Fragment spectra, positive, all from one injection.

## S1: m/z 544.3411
544.3409 999 precursor
526.3285 45 C28H49NO6P+
185.0775 38
184.0738 789 C5H15NO4P+
124.9999 57 C2H6O4P+
104.1077 210 C5H14NO+
Identity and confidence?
[M+H]+ of LPC 20:4, C28H50NO7P (rule-based lipid annotation). It comes off at 245 s.

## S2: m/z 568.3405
568.3405 999 precursor
566.3193 77
552.2793 56
550.3321 50 C30H49NO6P+
507.2449 37
386.2758 39
385.2747 152 C25H37O3+
185.0773 52
184.0739 719 C5H15NO4P+
173.0214 37 C3H10O6P+
155.0110 37 C3H8O5P+
125.0005 64 C2H6O4P+
106.0500 55 C3H8NO3+
104.1075 251 C5H14NO+
88.0388 52 C3H6NO2+
Best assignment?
LPC 22:6, C30H50NO7P, [M+H]+; lysophosphatidylcholine by its class-specific fragments. It comes off at 247 s.

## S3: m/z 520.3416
520.3388 999 precursor
502.3386 20
337.2659 20
185.0793 53
184.0741 490 C5H15NO4P+
124.9994 40 C2H6O4P+
104.1083 121 C5H14NO+
86.0980 22
Identity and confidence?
Fragments are those of a lysophosphatidylcholine. Mass fits LPC 18:2, C26H50NO7P, as [M+H]+. It comes off at 244 s.

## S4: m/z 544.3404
544.3392 999 precursor
526.3347 33
361.2751 62 C23H37O3+
185.0793 63
184.0746 668
124.9989 38 C2H6O4P+
104.1075 218 C5H14NO+
Which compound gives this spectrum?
Fragments are those of a lysophosphatidylcholine. Mass fits LPC 20:4, C28H50NO7P, as [M+H]+. It comes off at 249 s.

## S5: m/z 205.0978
205.0981 286 precursor
189.0747 90
188.0709 999 C11H10NO2+
159.0933 41
146.0606 205 C9H8NO+
118.0642 44 C8H8N+
Annotation?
[M+H]+, C11H12N2O2, NC(Cc1c[nH]c2ccccc12)C(=O)O, Tryptophan [level 2] The isomer O=C(O)CNCc1c[nH]c2ccccc12 fits about as well. Compound class: Indoles and derivatives. It comes off at 107 s.

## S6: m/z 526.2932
526.2894 195 precursor
524.2459 63
450.7325 65
443.8837 44
419.7830 44
401.7867 51
386.2766 296
385.2750 999 C25H37O3+
354.2916 42
214.9697 49
186.1416 44
183.0140 42
164.0055 44
130.0729 44
128.0630 54
123.1150 47
107.0838 40
98.9196 44
Identity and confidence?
Lipid: LPE 22:6 (C27H44NO7P, [M+H]+). The chain is known only by its carbons and double bonds. It comes off at 239 s.

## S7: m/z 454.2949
454.2942 999 precursor
452.3114 58
437.2858 95
436.2875 400
433.0600 73
421.5022 82
393.2386 67 C19H38O6P+
380.8950 58
348.0281 89
314.2768 164
313.2737 815 C19H37O3+
282.2505 87
265.2466 87
234.8705 64
216.0628 118 C5H15NO6P+
155.0183 60
115.0726 71
95.0853 69 C7H11+
Which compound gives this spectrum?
Lipid: LPE 16:0 (C21H44NO7P, [M+H]+). It comes off at 257 s.

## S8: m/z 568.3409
568.3407 999 precursor
566.3237 65
550.3275 31 C30H49NO6P+
185.0774 23
184.0741 405
124.9998 33 C2H6O4P+
104.1077 142 C5H14NO+
86.0975 25 C5H12N+
Identity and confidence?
Lipid: LPC 22:6 (C30H50NO7P, [M+H]+). It comes off at 245 s.

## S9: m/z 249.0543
249.0538 999 precursor
207.0179 148
205.0479 41
204.0523 90
203.0489 927 C7H11N2O3S+
162.0211 110 C5H8NO3S+
146.0282 262 C5H8NO2S+
144.0116 107 C5H6NO2S+
What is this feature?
Ion C8H13N2O5S+, likely [M+H]+ of C8H12N2O5S; structure open. Likely class: Carboxylic acids and derivatives. Confidence 0.90. It comes off at 48 s.
Possible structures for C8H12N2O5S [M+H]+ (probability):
  O=C(O)CNC(=O)C1CSCC(C(=O)O)N1 (in silico) (11%)
  none of these (89%)

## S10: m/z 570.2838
570.2832 999 precursor
568.3387 207
553.2756 77
552.2721 261 C28H43NO8P+
483.2500 53 C25H40O7P+
465.2411 78 C25H38O6P+
398.2675 86
386.2800 158
385.2745 773
311.2387 150 C22H31O+
293.2293 72
260.0547 58
184.0727 87 C5H15NO4P+
173.0226 125
155.0113 77 C3H8O5P+
131.0852 61 C10H11+
106.0504 366 C3H8NO3+
88.0400 144 C3H6NO2+
What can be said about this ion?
[M+H]+ of LPS 22:6, C28H44NO9P. Confidence 0.90. It comes off at 249 s.

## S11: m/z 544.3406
544.3408 999 precursor
526.3316 39 C28H49NO6P+
185.0779 24
184.0739 481 C5H15NO4P+
124.9999 45 C2H6O4P+
104.1073 166 C5H14NO+
Identity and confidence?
lysophosphatidylcholine; LPC 20:4; C28H50NO7P; [M+H]+. It comes off at 247 s.

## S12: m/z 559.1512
422.1055 438
358.0854 57
356.0821 302
345.0158 67
329.0435 250
327.0074 129
311.0338 166
309.0784 41
292.0728 103
291.0695 999
290.0609 124
224.0386 396
159.0290 434
137.0462 400 C5H5N4O+
What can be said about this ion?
Ion formula C20H24N8NaO10+; adduct and structure open. Confidence 0.96. It comes off at 62 s.

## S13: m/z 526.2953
526.2942 415 precursor
524.2775 46
386.2783 234
385.2749 999 C25H37O3+
354.2790 41
107.0875 52
Best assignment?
LPE 22:6, C27H44NO7P, [M+H]+; lysophosphatidylethanolamine by its class-specific fragments. It comes off at 236 s.

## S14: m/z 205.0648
205.0644 999 precursor
188.0378 73 C7H10NO3S+
162.0218 30 C5H8NO3S+
116.0167 22 C4H6NOS+
102.0552 119 C4H8NO2+
102.0375 187 C4H8NS+
85.0104 38 C4H5S+
76.0217 12 C2H6NS+
What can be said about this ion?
Ion C7H13N2O3S+, likely [M+H]+ of C7H12N2O3S; structure open. Confidence 0.75. It comes off at 37 s.
Possible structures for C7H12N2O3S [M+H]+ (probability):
  2-[(2-methyl-1,3-thiazolidine-4-carbonyl)amino]acetic acid, CC1NC(C(=O)NCC(=O)O)CS1 (24%)
  C=CSCC(N)C(=O)NCC(=O)O (in silico) (4%)
  none of these (72%)

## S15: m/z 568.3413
568.3394 434 precursor
566.3224 56
386.2766 63
385.2724 237
185.0760 63
184.0740 999 C5H15NO4P+
124.9990 61 C2H6O4P+
What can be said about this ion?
Ion formula C30H51NO7P+; adduct and structure open. Likely class: Glycerophospholipids. Confidence 0.99. It comes off at 240 s.

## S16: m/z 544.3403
544.3403 494 precursor
184.0743 999
124.9985 62 C2H6O4P+
Best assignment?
Level 3: LPC 20:4 | C28H50NO7P | [M+H]+. It comes off at 238 s.

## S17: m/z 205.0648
205.0642 999 precursor
189.0479 9
189.0103 9
188.0382 48 C7H10NO3S+
186.9986 12
162.0224 40 C5H8NO3S+
159.0619 19
144.0068 11
132.1015 8
116.9841 13
116.0163 43 C4H6NOS+
112.0390 15 C5H6NO2+
104.0341 12 C3H6NO3+
103.0377 10 C4H7O3+
102.0550 170 C4H8NO2+
102.0377 189 C4H8NS+
85.0110 95 C4H5S+
84.0463 10
Best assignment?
Ion C7H13N2O3S+, likely [M+H]+ of C7H12N2O3S; structure open. Likely class: Carboxylic acids and derivatives. Confidence 0.73. It comes off at 35 s.
Possible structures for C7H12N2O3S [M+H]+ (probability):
  2-[(2-methyl-1,3-thiazolidine-4-carbonyl)amino]acetic acid, CC1NC(C(=O)NCC(=O)O)CS1 (23%)
  C=CSCC(N)C(=O)NCC(=O)O (in silico) (4%)
  none of these (73%)

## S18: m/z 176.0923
176.0926 999 precursor
158.9985 74
158.0079 42
150.9705 53
149.0112 83
148.0428 42
133.9625 44
132.0466 37
131.0345 87
130.9967 55
130.0869 651 C6H12NO2+
130.0505 418 C5H8NO3+
130.0328 200
112.9876 34
112.0229 78
98.9738 92
86.0054 60
84.0436 205 C4H6NO+
Identity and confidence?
Ion C7H14NO4+, likely [M+H]+ of C7H13NO4; structure open. Likely class: Carboxylic acids and derivatives. Confidence 0.98. It comes off at 39 s.
Possible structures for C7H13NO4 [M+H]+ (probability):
  Poly(gamma-ethyl L-glutamate), CCOC(=O)CCC(N)C(=O)O (43%)
  none of these (57%)

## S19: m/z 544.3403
544.3403 695 precursor
185.0752 52
184.0740 999 C5H15NO4P+
124.9995 61 C2H6O4P+
Best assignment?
Ion C28H51NO7P+, likely [M+H]+ of C28H50NO7P; structure open. Likely class: Glycerophospholipids. Confidence 0.97. It comes off at 239 s.

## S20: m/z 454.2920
454.2923 919 precursor
436.2804 300 C21H43NO6P+
416.8571 143
397.3117 153
394.2393 97
366.9547 100
337.8602 97
325.1458 103
321.2054 120 C19H29O4+
314.2820 240
313.2726 999 C19H37O3+
312.8814 127
308.9088 110
282.2797 266 C18H36NO+
216.0719 93
184.0756 97 C12H10NO+
120.0783 107
85.1017 110 C6H13+
Which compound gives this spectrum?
Ion formula C21H45NO7P+; adduct and structure open. Likely class: Glycerophospholipids. Confidence 0.99. It comes off at 259 s.

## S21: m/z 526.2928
526.2923 999 precursor
524.2765 40
509.2832 46
508.2815 152 C27H43NO6P+
483.2458 13
481.2383 16 C25H38O7P+
387.2806 18
386.2766 55
385.2737 307 C25H37O3+
354.2783 23
311.2371 15
216.0637 15
198.0524 17 C5H13NO5P+
173.0191 16
What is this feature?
Lipid: LPE 22:6 (C27H44NO7P, [M+H]+). It comes off at 243 s.

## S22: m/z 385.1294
385.1280 612 precursor
250.0720 216
239.8954 42
137.0641 85
136.0625 999 C5H6N5+
134.0278 561 C4H8NO2S+
88.0209 120 C3H6NS+
Which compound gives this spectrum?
Formula C14H20N6O5S, ion [M+H]+. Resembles S-adenosylhomocysteine (Nc1ncnc2c1ncn2C1OC(CSCCC(N)C(=O)O)C(O)C1O) but not peak for peak; possibly an isomer. It comes off at 52 s.

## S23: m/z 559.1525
559.1572 76 precursor
422.1056 257
356.0791 203
329.0424 291
326.9980 66
311.0300 197
292.0764 119
291.0699 999
290.0616 86
269.0836 49
224.0398 310
174.9931 57
159.0293 551
138.0523 61
137.0460 353 C5H5N4O+
Annotation?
Ion formula C20H24N8NaO10+; adduct and structure open. Likely class: Purine nucleosides. Confidence 0.96. It comes off at 60 s.

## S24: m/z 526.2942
526.2921 999 precursor
524.2818 48
509.2952 44
508.2795 125 C27H43NO6P+
481.2525 33
386.2787 150
385.2733 483 C25H37O3+
354.2813 70 C24H36NO+
311.2365 31
211.1308 26
198.0511 37 C5H13NO5P+
183.1154 28
173.1355 49
173.0173 52
159.0721 22
131.0854 70 C10H11+
119.0856 22 C9H11+
105.0713 24
What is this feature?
LPE 22:6, C27H44NO7P, [M+H]+; lysophosphatidylethanolamine by its class-specific fragments. It comes off at 242 s.

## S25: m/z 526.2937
526.2941 262 precursor
386.2772 232
385.2745 999 C25H37O3+
Annotation?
Fragments are those of a lysophosphatidylethanolamine. Mass fits LPE 22:6, C27H44NO7P, as [M+H]+. It comes off at 238 s.

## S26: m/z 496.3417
496.3408 657 precursor
185.0762 62
184.0740 999 C5H15NO4P+
124.9995 52 C2H6O4P+
Annotation?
Ion formula C24H51NO7P+; adduct and structure open. Confidence 0.99. It comes off at 252 s.

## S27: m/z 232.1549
232.1560 999 precursor
216.0175 16
214.0569 16
202.9754 16
190.9648 21
186.0330 17
186.0050 33
177.0866 29
174.0856 40
173.0795 132 C8H13O4+
144.9796 18
143.9943 19
133.0457 18
131.0027 19
116.0153 19
86.0971 103 C5H12N+
86.0303 17
85.0293 194 C4H5O2+
Identity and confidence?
Ion formula C11H22NO4+; adduct and structure open. Confidence 0.98. It comes off at 103 s.

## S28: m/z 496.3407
496.3409 999 precursor
478.3291 42 C24H49NO6P+
313.2735 24 C19H37O3+
185.0771 31
184.0740 436 C5H15NO4P+
125.0005 40 C2H6O4P+
104.1073 142 C5H14NO+
Best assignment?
LPC 16:0, C24H50NO7P, [M+H]+; lysophosphatidylcholine by its class-specific fragments. Branching and the place of the chain on the backbone are not determined. It comes off at 261 s.

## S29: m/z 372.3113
372.3121 999 precursor
370.1875 9
339.9264 10
336.8646 9
313.2399 62 C18H33O4+
287.9213 19
281.8901 14
269.2647 12
268.2902 14
234.9251 9
210.9070 12
198.0054 9
144.0982 24
144.0073 11
136.0551 10
127.0371 9
85.0998 10 C6H13+
85.0284 143 C4H5O2+
Which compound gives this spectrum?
Ion formula C21H42NO4+; adduct and structure open. Likely class: Fatty Acyls. Confidence 0.99. It comes off at 235 s.

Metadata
Organism: Mus musculus
MS platform: Bruker impact HD (Q-TOF)
Preparation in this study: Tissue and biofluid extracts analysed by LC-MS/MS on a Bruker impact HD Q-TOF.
Time: embryonic day 17.5
Dataset: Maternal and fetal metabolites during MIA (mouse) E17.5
Keywords: Microbiome, pregnancy, fetomaternal
